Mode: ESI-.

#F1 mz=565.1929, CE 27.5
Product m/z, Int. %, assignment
59.0137, 3, 
78.9588, 6, 
148.0529, 23, C9H8O2-•
150.0320, 2, 
160.0533, 17, C10H8O2-•
161.0614, 2, 
162.0321, 8, 
162.0683, 3, 
163.0392, 13, 
177.0558, 5, C10H9O3-
178.0634, 8, 
180.0423, 5, 
192.0429, 5, 
204.0428, 14, C11H8O4-•
205.0509, 15, C11H9O4-
219.0659, 3, 
222.0531, 3, 
224.0317, 2, 
311.0919, 5, 
314.1164, 2, 
326.0814, 2, 
326.1161, 16, C19H18O5-•
329.1389, 12, 
341.1380, 13, 
359.1500, 19, C20H23O6-
403.1401, 100, C21H23O8-
Result: Ion C27H33O13-, likely [M-H]- of C27H34O13; structure open.

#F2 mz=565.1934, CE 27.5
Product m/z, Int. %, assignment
59.0137, 7, C2H3O2-
71.0138, 5, C3H3O2-
101.0244, 4, C4H5O3-
148.0532, 4, 
176.0480, 2, 
191.0356, 2, 
191.0710, 11, C11H11O3-
206.0587, 6, 
219.0664, 4, C12H11O4-
220.0381, 2, 
235.0607, 4, C12H11O5-
238.0480, 6, 
241.1087, 2, 
267.0659, 18, C16H11O4-
279.0660, 9, C17H11O4-
282.0901, 28, C17H14O4-•
294.0532, 4, 
294.0893, 17, C18H14O4-•
297.1134, 25, C18H17O4-
309.0768, 8, C18H13O5-
309.1133, 6, C19H17O4-
311.0563, 4, C17H11O6-
322.0833, 2, 
323.0570, 10, 
326.0801, 26, C18H14O6-•
338.0799, 18, C19H14O6-•
341.1029, 36, C19H17O6-
353.1024, 17, 
359.1504, 7, C20H23O6-
371.1129, 12, 
403.1398, 100, C21H23O8-
Result: Ion C27H33O13-, likely [M-H]- of C27H34O13; structure open.

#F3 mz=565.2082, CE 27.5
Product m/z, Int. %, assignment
59.0137, 3, 
78.9591, 12, 
96.9695, 2, 
122.0371, 4, 
149.0243, 7, C8H5O3-
150.0320, 88, C8H6O3-•
164.0476, 6, 
165.0555, 100, C9H9O3-
180.0423, 7, 
195.0662, 35, C10H11O4-
243.1956, 2, 
311.0922, 18, C18H15O5-
323.0275, 3, 
339.0872, 87, C19H15O6-
354.1110, 15, C20H18O6-•
369.1344, 63, C21H21O6-
387.2390, 3, 
Result: Ion formula C31H33O10-; adduct and structure open.

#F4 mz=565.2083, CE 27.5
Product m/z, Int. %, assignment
59.0137, 3, 
78.9591, 12, 
96.9694, 8, 
121.0291, 3, 
122.0372, 3, 
149.0240, 24, C8H5O3-
150.0321, 100, C8H6O3-•
160.0161, 2, 
164.0475, 8, 
165.0555, 92, C9H9O3-
180.0431, 7, 
195.0661, 43, C10H11O4-
207.0296, 2, 
296.9632, 2, 
311.0923, 14, C18H15O5-
323.0913, 2, 
339.0872, 63, C19H15O6-
354.1116, 13, C20H18O6-•
369.1345, 57, C21H21O6-
517.1872, 23, C30H29O8-
565.2002, 2, 
Result: Ion formula C31H33O10-; adduct and structure open.

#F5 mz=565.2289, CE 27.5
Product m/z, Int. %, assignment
59.0137, 39, C2H3O2-
71.0138, 21, C3H3O2-
78.9590, 19, 
85.0294, 13, C4H5O2-
89.0246, 7, C3H5O3-
96.9696, 8, 
101.0241, 7, C4H5O3-
113.0244, 12, C5H5O3-
122.0374, 7, 
151.0403, 4, C8H7O3-
161.0244, 6, C9H5O3-
162.0695, 4, 
165.0556, 19, C9H9O3-
298.1219, 4, 
299.0896, 5, 
311.0909, 4, 
313.1087, 7, C18H17O5-
313.1433, 4, 
326.1140, 5, 
328.1319, 6, 
329.1429, 4, 
341.1002, 11, 
343.0781, 4, 
343.1548, 15, C20H23O5-
346.1424, 7, 
355.0802, 15, 
358.1063, 43, C19H18O7-•
361.1661, 68, C20H25O6-
370.1071, 24, C20H18O7-•
373.1283, 59, 
385.1279, 30, 
403.1384, 28, 
462.3012, 4, 
505.2081, 100, C26H33O10-
523.2184, 39, C26H35O11-
565.2258, 37, C28H37O12- (precursor)
Result: Ion formula C28H37O12-; adduct and structure open.

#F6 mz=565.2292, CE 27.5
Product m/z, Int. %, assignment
59.0138, 58, C2H3O2-
71.0137, 24, C3H3O2-
73.0293, 18, C3H5O2-
74.9308, 4, 
78.9591, 29, 
83.0138, 18, C4H3O2-
85.0294, 24, C4H5O2-
89.0241, 6, C3H5O3-
96.9691, 16, 
101.0243, 43, C4H5O3-
112.0168, 5, 
113.0241, 18, C5H5O3-
158.9250, 5, 
166.0633, 16, C9H10O3-•
179.0709, 5, C10H11O3-
181.0868, 97, C10H13O3-
210.8837, 5, 
310.1039, 5, 
323.0286, 5, 
325.1298, 63, C16H21O7-
343.1396, 38, C16H23O8-
385.1515, 6, C18H25O9-
505.2100, 45, C26H33O10-
521.2608, 5, 
523.2219, 29, 
565.2276, 100, C28H37O12- (precursor)
Result: Ion formula C28H37O12-; adduct and structure open.

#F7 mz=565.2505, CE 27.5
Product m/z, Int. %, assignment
55.0186, 1, 
59.0137, 19, C2H3O2-
71.0137, 22, C3H3O2-
71.0504, 1, 
73.0295, 5, C3H5O2-
83.0138, 2, C4H3O2-
85.0296, 6, C4H5O2-
87.0086, 6, C3H3O3-
89.0243, 18, C3H5O3-
101.0243, 27, C4H5O3-
113.0241, 13, C5H5O3-
119.0348, 7, C4H7O4-
123.0817, 1, 
131.0346, 11, C5H7O4-
135.0822, 1, C9H11O-
143.0348, 2, C6H7O4-
145.1024, 1, 
159.0295, 2, C6H7O5-
161.0455, 14, C6H9O5-
179.0564, 1, C6H11O6-
197.1189, 1, C11H17O3-
221.0663, 7, C8H13O7-
223.0979, 5, C12H15O4-
223.1339, 18, C13H19O3-
241.1084, 2, C12H17O5-
388.9138, 1, 
403.1977, 8, C19H31O9-
435.3200, 1, 
565.2517, 100, C25H41O14- (precursor)
Result: Ion formula C25H41O14-; adduct and structure open.

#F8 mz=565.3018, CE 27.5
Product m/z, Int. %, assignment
59.0138, 9, C2H3O2-
158.0371, 11, C10H6O2-•
159.0452, 10, C10H7O2-
172.0534, 13, C11H8O2-•
174.0320, 43, C10H6O3-•
312.9567, 6, 
341.2489, 100, C23H33O2-
357.2422, 25, 
359.2571, 7, 
385.2395, 81, C24H33O4-
454.0670, 5, 
465.4354, 6, 
547.2910, 12, C30H43O9-
565.2982, 49, C30H45O10- (precursor)
Result: Ion formula C30H45O10-; adduct and structure open.

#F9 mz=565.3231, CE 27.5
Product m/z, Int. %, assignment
57.0345, 2, 
59.0138, 100, C2H3O2-
61.9882, 5, 
71.0137, 17, C3H3O2-
73.0293, 5, C3H5O2-
75.0086, 4, C2H3O3-
83.0138, 4, 
85.0293, 16, C4H5O2-
89.0243, 4, C3H5O3-
96.9598, 2, 
101.0242, 15, C4H5O3-
113.0243, 17, C5H5O3-
461.3127, 34, C24H45O8-
479.3199, 9, 
505.3376, 16, 
521.2243, 13, 
521.3345, 18, C26H49O10-
Result: Ion formula C27H49O12-; adduct and structure open.

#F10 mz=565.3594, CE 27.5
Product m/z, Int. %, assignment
57.0345, 14, C3H5O-
59.0138, 87, C2H3O2-
61.9881, 2, 
71.0137, 23, C3H3O2-
73.0295, 9, C3H5O2-
83.0137, 10, C4H3O2-
85.0294, 19, C4H5O2-
87.0087, 5, C3H3O3-
89.0245, 3, 
95.0139, 3, 
99.0087, 2, 
101.0242, 21, C4H5O3-
113.0243, 18, C5H5O3-
116.9284, 5, 
125.0242, 2, 
171.1394, 5, C10H19O2-
173.1179, 10, C9H17O3-
185.1546, 2, 
361.2964, 20, C20H41O5-
461.3123, 3, 
505.3384, 100, C26H49O9-
519.2469, 2, 
521.2397, 2, 
523.3481, 24, C26H51O10-
565.3584, 54, C28H53O11- (precursor)
Result: Ion formula C28H53O11-; adduct and structure open.

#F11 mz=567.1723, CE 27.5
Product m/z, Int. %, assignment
113.0243, 2, 
122.9467, 2, 
123.0451, 14, C7H7O2-
125.0242, 11, C6H5O3-
133.0656, 2, 
135.0454, 3, 
137.0243, 3, 
137.0605, 4, C8H9O2-
139.0401, 4, C7H7O3-
155.0345, 3, 
165.0554, 12, C9H9O3-
167.0351, 43, C8H7O4-
179.0345, 4, 
189.0555, 5, C11H9O3-
197.0453, 13, C9H9O5-
209.0455, 55, C10H9O5-
221.0468, 7, C11H9O5-
235.0635, 3, 
239.0561, 29, C11H11O6-
243.0384, 2, 
251.0560, 12, C12H11O6-
269.0670, 4, 
273.0776, 12, C15H13O5-
285.0767, 2, 
315.0882, 36, C17H15O6-
327.0875, 21, C18H15O6-
345.0992, 12, C18H17O7-
357.0982, 100, C19H17O7-
369.0968, 9, 
387.1091, 82, C20H19O8-
417.1198, 19, C21H21O9-
429.1196, 8, C22H21O9-
447.1314, 27, C22H23O10-
459.1311, 9, C23H23O10-
477.1394, 25, 
567.1716, 64, C26H31O14- (precursor)
Result: Ion C26H31O14-, likely [M-H]- of C26H32O14; structure open.

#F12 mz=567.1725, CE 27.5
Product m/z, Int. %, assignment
59.0137, 9, C2H3O2-
71.0137, 2, 
73.0295, 8, C3H5O2-
101.0242, 5, C4H5O3-
108.0217, 18, C6H4O2-•
123.0451, 20, C7H7O2-
145.0294, 4, C9H5O2-
152.0115, 62, C7H4O4-•
160.0530, 9, 
162.0318, 10, C9H6O3-•
167.0349, 100, C8H7O4-
177.0553, 8, C10H9O3-
327.0887, 14, C18H15O6-
327.1236, 2, 
523.2034, 4, 
567.1688, 8, C26H31O14- (precursor)
Result: Ion formula C26H31O14-; adduct and structure open. Likely class: Tannins.

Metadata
Species named by the depositors: Selaginella moellendorffii
Acquired on: Q Exactive
Data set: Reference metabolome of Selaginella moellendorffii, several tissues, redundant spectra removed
